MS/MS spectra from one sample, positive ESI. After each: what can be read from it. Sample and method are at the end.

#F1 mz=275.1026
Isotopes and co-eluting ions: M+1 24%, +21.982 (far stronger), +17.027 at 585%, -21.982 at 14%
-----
60.081: 139
61.084: 27
71.049: 999 C4H7O+
72.053: 494
85.029: 390 C4H5O2+
86.032: 153
113.059: 54 C6H9O2+
114.063: 58
130.065: 108 C9H8N+
131.070: 121 C6H11O3+
132.073: 99
144.080: 76 C10H10N+
144.103: 42
145.105: 57
170.058: 60
174.085: 43
215.092: 114
216.095: 359
-----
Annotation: Ion formula C14H15N2O4+; adduct and structure open. This ion alone may not settle the call. Estimated probability 0.98. Retention time: 223 s. CE 32.

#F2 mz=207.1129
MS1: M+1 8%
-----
60.045: 68 C2H6NO+
70.029: 73 C3H4NO+
87.055: 655 C3H7N2O+
91.055: 17
105.070: 112 C8H9+
117.070: 60 C9H9+
119.073: 48
120.081: 885 C8H10N+
129.070: 17
132.081: 30
133.065: 32
134.097: 104 C9H12N+
144.081: 875 C10H10N+
146.097: 61 C10H12N+
160.076: 17
162.091: 999 C10H12NO+
190.086: 16
207.113: 781 C11H15N2O2+ precursor
-----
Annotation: Ion formula C11H15N2O2+; adduct and structure open. Estimated probability 0.99. Retention time: 224 s. CE 32.

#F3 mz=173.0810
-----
71.049: 14
80.945: 14
85.028: 999 C4H5O2+
141.002: 16
156.998: 11
159.013: 137
-----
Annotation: Ion formula C8H13O4+; adduct and structure open. Possibly formed in the source. Estimated probability 0.94. Retention time: 224 s. CE 32.

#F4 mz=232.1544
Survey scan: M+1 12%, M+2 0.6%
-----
60.081: 85 C3H10N+
71.049: 21 C4H7O+
85.029: 999 C4H5O2+
144.102: 32 C7H14NO2+
173.081: 237 C8H13O4+
232.154: 699 C11H22NO4+ precursor
-----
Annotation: CAR 4:0, C11H22NO4, [M]+ (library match). Compound class: acylcarnitine. Retention time: 225 s. CE 32.

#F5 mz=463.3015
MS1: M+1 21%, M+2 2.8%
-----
60.081: 27
85.028: 277 C4H5O2+
144.101: 20
173.081: 103 C8H13O4+
232.154: 999 C11H22NO4+
-----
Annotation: Ion formula C22H43N2O8+; adduct and structure open. Estimated probability 0.97. Retention time: 225 s. CE 32.

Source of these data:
Acquired on: Thermo Q Exactive HF-X Orbitrap
Sample metadata: run type: pooled QC; chromatography: Reversed phase; Acquity UPLC HSS T3 C18 (100 x 2.1mm, 1.8um); material: Seminal plasma
Title: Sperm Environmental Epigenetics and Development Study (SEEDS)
